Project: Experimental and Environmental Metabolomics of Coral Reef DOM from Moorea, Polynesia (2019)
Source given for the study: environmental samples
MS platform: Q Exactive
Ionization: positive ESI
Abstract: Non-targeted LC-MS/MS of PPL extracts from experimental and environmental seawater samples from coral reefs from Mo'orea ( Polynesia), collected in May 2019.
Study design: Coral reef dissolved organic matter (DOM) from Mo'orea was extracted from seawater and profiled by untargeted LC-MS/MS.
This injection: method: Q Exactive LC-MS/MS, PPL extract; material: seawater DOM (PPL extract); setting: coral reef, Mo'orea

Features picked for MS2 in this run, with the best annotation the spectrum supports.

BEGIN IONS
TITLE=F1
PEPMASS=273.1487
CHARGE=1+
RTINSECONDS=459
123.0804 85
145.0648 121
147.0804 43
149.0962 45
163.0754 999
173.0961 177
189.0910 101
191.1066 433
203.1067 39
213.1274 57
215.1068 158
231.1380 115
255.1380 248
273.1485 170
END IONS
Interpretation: Composition C17H21O3+; not identified further. Estimated probability 1.00.
Assigned peaks: 145.0648 C10H9O+; 147.0804 C10H11O+; 163.0754 C10H11O2+; 173.0961 C12H13O+; 189.0910 C12H13O2+; 191.1066 C12H15O2+; 213.1274 C15H17O+; 215.1068 C14H15O2+; 231.1380 C15H19O2+; 255.1380 C17H19O2+; 273.1485 C17H21O3+ precursor

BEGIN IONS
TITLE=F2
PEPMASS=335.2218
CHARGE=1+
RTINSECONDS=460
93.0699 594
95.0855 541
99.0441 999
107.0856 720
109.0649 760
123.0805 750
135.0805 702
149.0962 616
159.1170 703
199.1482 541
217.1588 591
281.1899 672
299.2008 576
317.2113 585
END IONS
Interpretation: Likely formula C20H30O4 ([M+H]+, ion C20H31O4+). Estimated probability 0.72.
Assigned peaks: 93.0699 C7H9+; 95.0855 C7H11+; 99.0441 C5H7O2+; 107.0856 C8H11+; 109.0649 C7H9O+; 159.1170 C12H15+; 199.1482 C15H19+; 217.1588 C15H21O+; 281.1899 C20H25O+; 299.2008 C20H27O2+; 317.2113 C20H29O3+

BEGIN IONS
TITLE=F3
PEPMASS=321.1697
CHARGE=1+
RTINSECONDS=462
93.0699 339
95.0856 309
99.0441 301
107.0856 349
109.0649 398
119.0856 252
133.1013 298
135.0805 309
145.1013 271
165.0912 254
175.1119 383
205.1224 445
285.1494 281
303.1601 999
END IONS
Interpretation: Composition C18H25O5+; not identified further. Estimated probability 0.99.
Assigned peaks: 93.0699 C7H9+; 95.0856 C7H11+; 99.0441 C5H7O2+; 107.0856 C8H11+; 109.0649 C7H9O+; 119.0856 C9H11+; 165.0912 C10H13O2+; 175.1119 C12H15O+; 205.1224 C13H17O2+; 285.1494 C18H21O3+; 303.1601 C18H23O4+

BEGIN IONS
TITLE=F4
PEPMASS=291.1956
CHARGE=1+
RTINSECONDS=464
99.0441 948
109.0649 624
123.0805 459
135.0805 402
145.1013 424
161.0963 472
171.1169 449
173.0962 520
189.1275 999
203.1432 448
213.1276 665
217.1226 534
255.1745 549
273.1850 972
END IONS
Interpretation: Composition C18H27O3+; not identified further. Estimated probability 1.00.
Assigned peaks: 99.0441 C5H7O2+; 109.0649 C7H9O+; 161.0963 C11H13O+; 171.1169 C13H15+; 173.0962 C12H13O+; 189.1275 C13H17O+; 203.1432 C14H19O+; 213.1276 C15H17O+; 217.1226 C14H17O2+; 255.1745 C18H23O+; 273.1850 C18H25O2+

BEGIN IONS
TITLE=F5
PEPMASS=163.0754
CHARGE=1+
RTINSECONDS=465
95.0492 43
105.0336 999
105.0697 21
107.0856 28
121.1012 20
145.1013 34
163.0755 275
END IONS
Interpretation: Composition C10H11O2+; not identified further. Estimated probability 1.00.
Assigned peaks: 95.0492 C6H7O+; 105.0336 C7H5O+; 163.0755 C10H11O2+ precursor

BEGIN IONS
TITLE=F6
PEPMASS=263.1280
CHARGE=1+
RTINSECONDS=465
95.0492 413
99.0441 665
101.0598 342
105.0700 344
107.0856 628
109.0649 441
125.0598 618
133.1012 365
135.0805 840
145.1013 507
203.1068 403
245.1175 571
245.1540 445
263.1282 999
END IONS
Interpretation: Composition C15H19O4+; not identified further. Estimated probability 1.00.
Assigned peaks: 95.0492 C6H7O+; 99.0441 C5H7O2+; 101.0598 C5H9O2+; 105.0700 C8H9+; 107.0856 C8H11+; 109.0649 C7H9O+; 125.0598 C7H9O2+; 203.1068 C13H15O2+; 245.1175 C15H17O3+; 263.1282 C15H19O4+ precursor

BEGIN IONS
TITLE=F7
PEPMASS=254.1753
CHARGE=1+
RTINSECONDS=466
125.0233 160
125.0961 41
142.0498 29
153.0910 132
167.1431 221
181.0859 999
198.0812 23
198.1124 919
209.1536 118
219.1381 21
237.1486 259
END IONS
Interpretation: Composition C14H24NO3+; not identified further. Estimated probability 0.99.
Assigned peaks: 125.0233 C6H5O3+; 125.0961 C8H13O+; 153.0910 C9H13O2+; 167.1431 C11H19O+; 181.0859 C10H13O3+; 198.1124 C10H16NO3+; 209.1536 C13H21O2+; 237.1486 C14H21O3+

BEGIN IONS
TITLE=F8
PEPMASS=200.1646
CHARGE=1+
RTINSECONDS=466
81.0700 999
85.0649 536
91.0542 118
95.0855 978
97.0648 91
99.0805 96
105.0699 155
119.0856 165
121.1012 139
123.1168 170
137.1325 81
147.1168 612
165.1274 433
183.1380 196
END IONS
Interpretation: Composition C11H22NO2+; not identified further. Estimated probability 0.96.
Assigned peaks: 81.0700 C6H9+; 85.0649 C5H9O+; 91.0542 C7H7+; 95.0855 C7H11+; 97.0648 C6H9O+; 99.0805 C6H11O+; 105.0699 C8H9+; 119.0856 C9H11+; 123.1168 C9H15+; 137.1325 C10H17+; 147.1168 C11H15+; 165.1274 C11H17O+; 183.1380 C11H19O2+

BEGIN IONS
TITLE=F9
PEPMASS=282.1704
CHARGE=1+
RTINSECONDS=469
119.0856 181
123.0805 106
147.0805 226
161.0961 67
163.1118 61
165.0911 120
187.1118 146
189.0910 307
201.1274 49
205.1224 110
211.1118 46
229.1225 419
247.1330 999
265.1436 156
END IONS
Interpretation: Likely formula C15H20O4 ([M+NH4]+, ion C15H24NO4+). Estimated probability 0.99.
Assigned peaks: 119.0856 C9H11+; 147.0805 C10H11O+; 161.0961 C11H13O+; 163.1118 C11H15O+; 165.0911 C10H13O2+; 187.1118 C13H15O+; 189.0910 C12H13O2+; 201.1274 C14H17O+; 205.1224 C13H17O2+; 211.1118 C15H15O+; 229.1225 C15H17O2+; 247.1330 C15H19O3+; 265.1436 C15H21O4+

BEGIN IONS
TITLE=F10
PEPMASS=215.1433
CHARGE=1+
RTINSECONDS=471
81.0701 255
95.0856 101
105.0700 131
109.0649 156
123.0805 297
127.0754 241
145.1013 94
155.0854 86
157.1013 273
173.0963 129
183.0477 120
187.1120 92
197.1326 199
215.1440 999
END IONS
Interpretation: Composition C15H19O+; not identified further. Estimated probability 1.00.
Assigned peaks: 81.0701 C6H9+; 95.0856 C7H11+; 105.0700 C8H9+; 109.0649 C7H9O+; 155.0854 C12H11+; 157.1013 C12H13+; 173.0963 C12H13O+; 187.1120 C13H15O+; 197.1326 C15H17+; 215.1440 C15H19O+ precursor

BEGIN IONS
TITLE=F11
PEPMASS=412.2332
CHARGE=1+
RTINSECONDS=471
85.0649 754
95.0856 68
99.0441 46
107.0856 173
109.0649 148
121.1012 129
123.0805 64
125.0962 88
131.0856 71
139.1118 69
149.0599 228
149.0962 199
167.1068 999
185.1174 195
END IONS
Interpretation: Composition C21H34NO7+; not identified further. Estimated probability 0.90.
Assigned peaks: 85.0649 C5H9O+; 95.0856 C7H11+; 99.0441 C5H7O2+; 107.0856 C8H11+; 109.0649 C7H9O+; 125.0962 C8H13O+; 131.0856 C10H11+; 139.1118 C9H15O+; 149.0599 C9H9O2+; 167.1068 C10H15O2+; 185.1174 C10H17O3+

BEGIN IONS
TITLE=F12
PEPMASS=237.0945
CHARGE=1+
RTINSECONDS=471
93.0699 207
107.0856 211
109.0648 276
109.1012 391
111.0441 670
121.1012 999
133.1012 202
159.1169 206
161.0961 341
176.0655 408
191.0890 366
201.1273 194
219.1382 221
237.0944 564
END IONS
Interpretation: Composition C13H17O2S+; not identified further. Estimated probability 0.98.
Assigned peaks: 93.0699 C7H9+; 107.0856 C8H11+; 109.0648 C7H9O+; 109.1012 C8H13+; 111.0441 C6H7O2+; 159.1169 C12H15+; 161.0961 C11H13O+; 176.0655 C11H12S+•; 191.0890 C12H15S+; 237.0944 C13H17O2S+ precursor
